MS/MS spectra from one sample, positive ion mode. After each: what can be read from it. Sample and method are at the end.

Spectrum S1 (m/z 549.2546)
strong (>30%): 85.0290 [C4H5O2+] 127.0392 [C6H7O3+] 145.0496 [C6H9O4+] 151.0753 [C9H11O2+] 207.1380 [C13H19O2+] 549.2583 [C25H41O13+ (precursor)]
medium (5-30%): 97.0288 [C5H5O2+] 123.0803 [C8H11O+] 163.1118 [C11H15O+] 181.1231 [C11H17O2+] 189.1275 [C13H17O+] 209.1540 [C13H21O2+] 225.1482 [C13H21O3+] 387.2036
Result: The ion is C25H41O13+. Confidence 1.00. tR 4.1 min.

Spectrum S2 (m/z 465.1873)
strong (>30%): 303.1338 [C16H19N2O4+]
medium (5-30%): 285.1231 [C16H17N2O3+] 465.1876 [C22H29N2O9+ (precursor)]
Result: Ion C22H29N2O9+, likely [M+H]+ of C22H28N2O9; structure open. Confidence 0.93. tR 4.9 min.

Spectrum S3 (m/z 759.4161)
strong (>30%): 71.0498 [C4H7O+] 81.0704 [C6H9+] 85.0289 [C4H5O2+] 95.0860 [C7H11+] 129.0547 [C6H9O3+] 149.1324 [C11H17+] 269.2258 [C20H29+] 287.2367 [C20H31O+]
medium (5-30%): 93.0702 [C7H9+] 107.0858 [C8H11+] 109.1014 [C8H13+] 121.1013 [C9H13+] 147.0654 [C6H11O4+] 205.1589 [C14H21O+]
Result: The ion is C38H63O15+. Likely class: Prenol lipids. Confidence 1.00. tR 5.1 min.

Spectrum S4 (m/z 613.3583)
strong (>30%): 71.0498 [C4H7O+] 81.0705 [C6H9+] 85.0289 [C4H5O2+] 95.0860 [C7H11+] 121.1013 [C9H13+] 129.0548 [C6H9O3+] 149.1324 [C11H17+] 269.2260 [C20H29+] 287.2367 [C20H31O+]
medium (5-30%): 93.0702 [C7H9+] 107.0857 [C8H11+] 109.1013 [C8H13+] 135.1167 [C10H15+] 205.1585 [C14H21O+]
Result: The ion is C32H53O11+. Likely class: Prenol lipids. Confidence 0.98. tR 5.1 min.

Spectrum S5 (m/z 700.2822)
strong (>30%): 115.0393 [C5H7O3+] 133.0496 [C5H9O4+] 137.0597 [C8H9O2+] 175.0753 [C11H11O2+] 205.0860 [C12H13O3+] 235.0965 [C13H15O4+]
medium (5-30%): 97.0288 [C5H5O2+] 167.0705 [C9H11O3+] 173.0592 [C11H9O2+] 187.0757 [C12H11O2+] 217.0856 [C13H13O3+] 265.1066 [C14H17O5+] 353.1369 371.1491 [C21H23O6+]
Result: Ion C32H46NO16+, likely [M+NH4]+ of C32H42O16; structure open. Likely class: Lignan glycosides. Confidence 1.00. tR 4.6 min.

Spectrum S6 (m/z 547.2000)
strong (>30%): 223.0939 [C10H16NaO4+] 385.1467 [C16H26NaO9+] 547.1992 [C22H36NaO14+ (precursor)]
Result: Ion C22H36NaO14+, likely [M+Na]+ of C22H36O14; structure open. Confidence 0.96. tR 3.9 min.

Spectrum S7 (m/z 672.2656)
strong (>30%): 177.0545 [C10H9O3+] 201.0544 [C12H9O3+] 312.1232 [C18H18NO4+] 314.1380 [C18H20NO4+] 355.1172 [C20H19O6+] 462.1915 [C27H28NO6+] 492.2013 [C28H30NO7+]
medium (5-30%): 121.0651 [C8H9O+] 137.0595 [C8H9O2+] 163.0753 [C10H11O2+] 179.0707 [C10H11O3+] 325.1061 338.1366 [C17H22O7+•] 510.2112 [C28H32NO8+]
Result: Ion C34H42NO13+, likely [M+H]+ of C34H41NO13; structure open. Confidence 0.96. tR 4.8 min.

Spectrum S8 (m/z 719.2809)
strong (>30%): 121.0650 [C8H9O+] 231.0651 [C13H11O4+] 351.0860 [C20H15O6+] 383.1124 [C21H19O7+] 520.1970 [C29H30NO8+]
medium (5-30%): 300.1227 [C17H18NO4+] 319.1174 [C17H19O6+] 357.1335 [C20H21O6+] 392.1123 [C22H18NO6+] 394.1283 [C22H20NO6+] 411.1072 [C22H19O8+] 429.1181 [C22H21O9+] 546.1765 [C30H28NO9+] 548.1907 [C30H30NO9+]
Result: Ion C38H43N2O12+, likely [M+H]+ of C38H42N2O12; structure open. Confidence 0.98. tR 5.2 min.

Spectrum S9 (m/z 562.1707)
strong (>30%): 544.1600 [C30H26NO9+ (H2O lost)]
medium (5-30%): 512.1342 [C29H22NO8+ (CH6O2 lost)] 529.1358 562.1626
weak (<5%): 526.1490 [C30H24NO8+ (2 H2O lost)]
Result: Ion formula probably C30H28NO10+. Confidence 0.51. tR 4.8 min.
Ranked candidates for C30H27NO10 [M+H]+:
  COc1ccc(-c2c3n(c4c(=O)oc5cc(O)c(OC)cc5c24)C(O)Cc2c-3cc(OC)c(OC)c2OC)cc1O (0.11)
  none of these (0.89)

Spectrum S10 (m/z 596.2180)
strong (>30%): 97.0288 [C5H5O2+] 115.0392 [C5H7O3+] 133.0496 [C5H9O4+]
medium (5-30%): 69.0341 [C4H5O+] 73.0292 [C3H5O2+] 85.0290 [C4H5O2+] 87.0445 [C4H7O2+] 127.0391 [C6H7O3+] 145.0497 [C6H9O4+] 153.0547 [C8H9O3+] 157.0492 [C7H9O4+] 211.0605 [C10H11O5+] 229.0704 [C10H13O6+] 247.0800
Result: Ion C24H38NO16+, likely [M+NH4]+ of C24H34O16; structure open. Confidence 0.98. tR 3.8 min.

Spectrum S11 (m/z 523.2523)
strong (>30%): 273.1209 [C13H18N2NaO3+]
medium (5-30%): 185.0210 [C9H6NaO3+] 435.1402
Result: The ion is C26H36N4NaO6+. This ion alone may not settle the call. Confidence 0.95. tR 2.4 min.

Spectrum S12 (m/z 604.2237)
strong (>30%): 181.0495 [C9H9O4+]
medium (5-30%): 199.0599 [C9H11O5+] 325.0906 343.1033 [C15H19O9+]
Result: Ion C26H38NO15+, likely [M+NH4]+ of C26H34O15; structure open. Likely class: Tannins. Confidence 0.98. tR 4.0 min.
Ranked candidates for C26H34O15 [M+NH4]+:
  COc1cc(C(=O)OCC2OC(OC(CO)C(O)c3cc(OC)c(O)c(OC)c3)C(O)C(O)C2O)cc(OC)c1O (0.45)
  COc1cc(C(=O)OCC2OC(Oc3c(OC)cc(C(O)C(O)CO)cc3OC)C(O)C(O)C2O)cc(OC)c1O (in silico) (0.10)
  none of these (0.45)

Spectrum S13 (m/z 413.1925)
strong (>30%): 163.0389 [C9H7O3+] 329.1495 [C18H21N2O4+ (CH8O4 lost)] 413.1920 [C19H29N2O8+ (precursor)]
medium (5-30%): 70.0658 [C4H8N+] 72.0814 [C4H10N+] 167.1180 [C9H15N2O+] 232.0966 [C13H14NO3+] 234.1126 [C13H16NO3+] 251.1386 [C13H19N2O3+] 251.1609 [C10H23N2O5+] 252.1417 359.1599 [C19H23N2O5+ (3 H2O lost)] 377.1698 395.1822 [C19H27N2O7+ (H2O lost)]
Result: Ion C19H29N2O8+, likely [M+H]+ of C19H28N2O8; structure open. Confidence 0.94. tR 1.9 min.
Ranked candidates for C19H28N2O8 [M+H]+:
  O=C(C=Cc1ccc(O)c(O)c1)NCCCCNCC(=O)C(O)C(O)C(O)CO (in silico) (0.17)
  none of these (0.83)

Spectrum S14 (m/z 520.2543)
strong (>30%): 136.0758 [C8H10NO+] 340.1896 520.2549 [C27H38NO9+ (precursor)]
medium (5-30%): 92.1206 176.1073 [C11H14NO+] 185.2079 205.1221 [C13H17O2+] 358.1997 [C18H30O7+•] 444.0315 497.4817
weak (<5%): 54.0741 88.0602 93.9541
Result: The ion is C27H38NO9+. Confidence 0.99. tR 3.5 min.

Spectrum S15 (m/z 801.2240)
strong (>30%): 207.0651 [C11H11O4+] 301.0705 [C16H13O6+]
medium (5-30%): 175.0390 [C10H7O3+] 351.1070 [C17H19O8+]
Result: The ion is C38H41O19+. Likely class: Flavonoids. Confidence 0.99. tR 5.3 min.

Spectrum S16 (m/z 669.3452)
strong (>30%): 491.2975 [C26H44NaO7+] 669.3465 [C32H54NaO13+ (precursor)]
medium (5-30%): 201.0377 [C6H10NaO6+] 336.4032 419.2425 [C24H35O6+] 426.0801 489.2815 [C26H42NaO7+]
weak (<5%): 143.1696 203.0517 317.7074 336.3698 386.9650
Result: Ion C32H54NaO13+, likely [M+Na]+ of C32H54O13; structure open. Likely class: Prenol lipids. Confidence 0.96. tR 5.5 min.
Ranked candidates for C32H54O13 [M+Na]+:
  Lyciumoside VIII, C=CC(C)(CCC=C(C)CCC=C(C)C(O)CC=C(C)COC1OC(CO)C(O)C(O)C1O)OC1OC(CO)C(O)C(O)C1O (0.10)
  none of these (0.90)

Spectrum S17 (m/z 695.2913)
strong (>30%): 163.0390 [C9H7O3+]
medium (5-30%): 133.1012 [C10H13+] 191.1430 [C13H19O+] 325.0919 [C15H17O8+]
Result: The ion is C34H47O15+. Confidence 0.95. tR 5.0 min.

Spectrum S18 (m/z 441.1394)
strong (>30%): 173.0597 [C11H9O2+] 217.0859 [C13H13O3+] 219.0651 [C12H11O4+] 261.0755 [C14H13O5+] 279.0862 [C14H15O6+]
medium (5-30%): 145.0650 [C10H9O+] 190.0622 [C11H10O3+•] 191.0700 [C11H11O3+] 193.0863 [C11H13O3+] 205.0858 [C12H13O3+] 217.0513 235.0594 [C12H11O5+] 237.0753 [C12H13O5+] 249.0752 [C13H13O5+]
Result: The ion is C20H25O11+. Confidence 1.00. tR 4.4 min.

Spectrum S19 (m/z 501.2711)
strong (>30%): 251.1387 [C13H19N2O3+]
medium (5-30%): 72.0814 [C4H10N+] 89.1078 [C4H13N2+] 163.0389 [C9H7O3+] 234.1117 [C13H16NO3+]
Result: The ion is C26H37N4O6+. Likely class: Cinnamic acids and derivatives. Confidence 0.97. tR 2.3 min.

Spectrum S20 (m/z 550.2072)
strong (>30%): 162.0549 [C9H8NO2+] 167.0702 [C9H11O3+] 217.0858 [C13H13O3+] 279.1013 [C18H15O3+] 307.0961 [C19H15O4+]
medium (5-30%): 81.0340 [C5H5O+] 107.0494 [C7H7O+] 136.0757 [C8H10NO+] 311.1274 [C19H19O4+] 337.1069 [C20H17O5+] 339.1226 [C20H19O5+] 369.1314 371.1485 [C21H23O6+] 378.1333 [C22H20NO5+]
Result: Ion formula probably C30H32NO9+. Confidence 0.76. tR 3.9 min.

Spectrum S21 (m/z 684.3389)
strong (>30%): 70.0658 [C4H8N+] 120.0810 [C8H10N+] 146.0600 [C9H8NO+] 211.1441 [C11H19N2O2+] 293.1287 [C18H17N2O2+] 302.0738 [C9H12N5O7+] 355.1189 [C21H15N4O2+] 356.1963 [C20H26N3O3+] 502.1961 [C28H28N3O6+] 571.2550 [C32H35N4O6+] 684.3363 [C38H46N5O7+ (precursor)]
medium (5-30%): 183.1491 [C10H19N2O+] 301.0706 [C16H13O6+] 492.2029
Result: Ion C38H46N5O7+, likely [M+H]+ of C38H45N5O7; structure open. Confidence 0.93. tR 5.1 min.

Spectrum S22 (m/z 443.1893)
strong (>30%): 399.1988 [C18H32NaO8+ (CO2 lost)] 443.1887 [C19H32NaO10+ (precursor)]
medium (5-30%): 357.1879 [C16H30NaO7+ (C3H2O3 lost)]
weak (<5%): 195.1354 [C10H20NaO2+]
Result: Ion C19H32NaO10+, likely [M+Na]+ of C19H32O10; structure open. Confidence 0.98. tR 5.6 min.

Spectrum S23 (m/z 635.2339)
strong (>30%): 137.0598 [C8H9O2+] 175.0754 [C11H11O2+] 311.1276 [C19H19O4+]
medium (5-30%): 69.0342 [C4H5O+] 85.0290 [C4H5O2+] 87.0445 [C4H7O2+] 115.0392 [C5H7O3+] 161.0598 [C10H9O2+] 187.0753 [C12H11O2+] 199.0751 [C13H11O2+] 251.1068 [C17H15O2+] 279.1016 [C18H15O3+] 291.1014 [C19H15O3+] 323.1278 [C20H19O4+]
Result: The ion is C31H39O14+. Confidence 1.00. tR 4.3 min.

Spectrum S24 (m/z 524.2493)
strong (>30%): 121.0649 [C8H9O+] 180.1018 [C10H14NO2+]
medium (5-30%): 137.0961 [C9H13O+] 138.0913 [C8H12NO+] 165.0909 [C10H13O2+]
Result: The ion is C26H38NO10+. Confidence 0.98. tR 5.3 min.

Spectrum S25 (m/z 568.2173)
strong (>30%): 81.0341 [C5H5O+] 107.0495 [C7H7O+] 167.0703 [C9H11O3+]
medium (5-30%): 136.0756 [C8H10NO+] 173.0594 [C11H9O2+] 205.0855 [C12H13O3+] 217.0858 [C13H13O3+] 220.0962 [C12H14NO3+] 235.0969 [C13H15O4+] 290.1022 [C15H16NO5+] 300.1226 [C17H18NO4+] 366.1349 [C21H20NO5+] 378.1342 [C22H20NO5+] 396.1439 [C22H22NO6+]
Result: Ion C30H34NO10+, likely [M+H]+ of C30H33NO10; structure open. Confidence 0.95. tR 3.9 min.

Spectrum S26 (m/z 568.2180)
strong (>30%): 81.0340 [C5H5O+] 107.0495 [C7H7O+] 167.0702 [C9H11O3+]
medium (5-30%): 136.0756 [C8H10NO+] 173.0599 [C11H9O2+] 205.0858 [C12H13O3+] 217.0859 [C13H13O3+] 233.0803 [C13H13O4+] 235.0966 [C13H15O4+] 261.0751 [C14H13O5+] 290.1020 [C15H16NO5+] 300.1227 [C17H18NO4+] 366.1333 [C21H20NO5+] 396.1448 [C22H22NO6+]
Result: Ion C30H34NO10+, likely [M+H]+ of C30H33NO10; structure open. Confidence 0.94. tR 4.3 min.

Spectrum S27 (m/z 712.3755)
strong (>30%): 115.0393 [C5H7O3+] 133.0496 [C5H9O4+] 147.1169 [C11H15+] 203.1795 [C15H23+] 221.1889
medium (5-30%): 85.0290 [C4H5O2+] 87.0446 [C4H7O2+] 95.0857 [C7H11+] 97.0289 [C5H5O2+] 109.1017 [C8H13+] 133.1013 [C10H13+] 145.0496 [C6H9O4+] 161.1329 [C12H17+] 295.1015
Result: Ion C32H58NO16+, likely [M+NH4]+ of C32H54O16; structure open. Likely class: Prenol lipids. Confidence 0.97. tR 5.4 min.

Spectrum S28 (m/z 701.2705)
strong (>30%): 231.0651 [C13H11O4+] 351.0862 [C20H15O6+] 383.1123 [C21H19O7+] 548.1913 [C30H30NO9+]
medium (5-30%): 121.0650 [C8H9O+] 293.0806 [C18H13O4+] 325.1070 [C19H17O5+] 342.1089 357.1331 [C20H21O6+] 392.1121 [C22H18NO6+] 394.1284 [C22H20NO6+] 411.1077 [C22H19O8+] 520.1967 [C29H30NO8+] 546.1772 [C30H28NO9+]
Result: Ion C38H41N2O11+, likely [M+H]+ of C38H40N2O11; structure open. Likely class: Aryltetralin lignans. Confidence 1.00. tR 5.2 min.

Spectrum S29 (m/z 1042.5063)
strong (>30%): 81.0704 [C6H9+] 85.0289 [C4H5O2+] 95.0861 [C7H11+] 107.0859 [C8H11+] 109.1014 [C8H13+] 121.1017 [C9H13+] 129.0547 [C6H9O3+] 149.1325 [C11H17+] 269.2261 [C20H29+] 287.2366 [C20H31O+] 293.1231 [C12H21O8+]
medium (5-30%): 111.0445 [C6H7O2+] 159.1169 [C12H15+] 213.1643 [C16H21+]
Result: Ion C47H80NO24+, likely [M+NH4]+ of C47H76O24; structure open. Likely class: Prenol lipids. Confidence 0.94. tR 5.2 min.

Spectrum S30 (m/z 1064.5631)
strong (>30%): 100.0761 [C5H10NO+] 322.1494 [C13H24NO8+] 1064.5631 [C51H86NO22+ (precursor)]
medium (5-30%): 85.0289 [C4H5O2+] 107.0859 [C8H11+] 129.0547 [C6H9O3+] 160.0968 [C7H14NO3+] 304.1390 [C13H22NO7+] 320.1339 [C13H22NO8+] 610.3950 [C33H56NO9+] 918.5043 [C45H76NO18+]
weak (<5%): 93.0703 [C7H9+]
Result: The ion is C51H86NO22+. Likely class: Steroids and steroid derivatives. Confidence 0.92. tR 5.3 min.

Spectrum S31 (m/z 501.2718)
strong (>30%): 251.1389 [C13H19N2O3+]
medium (5-30%): 72.0814 [C4H10N+] 89.1078 [C4H13N2+] 163.0390 [C9H7O3+] 234.1122 [C13H16NO3+]
Result: The ion is C26H37N4O6+. Likely class: Cinnamic acids and derivatives. Confidence 0.97. tR 1.9 min.

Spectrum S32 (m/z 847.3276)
strong (>30%): 121.0649 [C8H9O+] 180.1018 [C10H14NO2+] 231.0652 [C13H11O4+] 351.0862 [C20H15O6+] 383.1124 [C21H19O7+] 394.1287 [C22H20NO6+] 520.1962 [C29H30NO8+] 548.1915 [C30H30NO9+]
medium (5-30%): 138.0912 [C8H12NO+] 165.0912 [C10H13O2+] 325.1073 [C19H17O5+] 357.1330 [C20H21O6+] 685.2755 [C38H41N2O10+] 710.2448 [C36H40NO14+]
Result: Ion C44H51N2O15+, likely [M+H]+ of C44H50N2O15; structure open. Likely class: Lignan glycosides. Confidence 0.94. tR 5.1 min.

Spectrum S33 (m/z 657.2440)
strong (>30%): 201.0545 [C12H9O3+] 323.0911 [C19H15O5+] 486.1546 [C28H24NO7+]
medium (5-30%): 362.1015 [C21H16NO5+] 458.1593 [C27H24NO6+]
Result: Ion C36H37N2O10+, likely [M+H]+ of C36H36N2O10; structure open. Confidence 0.99. tR 4.7 min.
Ranked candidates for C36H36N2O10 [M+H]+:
  COc1cc(C2c3cc(O)c(OC)cc3C=C(C(=O)NCC(O)c3ccc(O)cc3)C2C(=O)NCC(O)c2ccc(O)cc2)ccc1O (in silico) (0.09)
  COc1cc(C2Oc3c(OC)cc(C=CC(=O)NCC(O)c4ccc(O)cc4)cc3C2C(=O)NCC(O)c2ccc(O)cc2)ccc1O (in silico) (0.04)
  none of these (0.87)

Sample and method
Organism: Capsicum annuum
Mass spectrometer: Orbitrap Fusion
Run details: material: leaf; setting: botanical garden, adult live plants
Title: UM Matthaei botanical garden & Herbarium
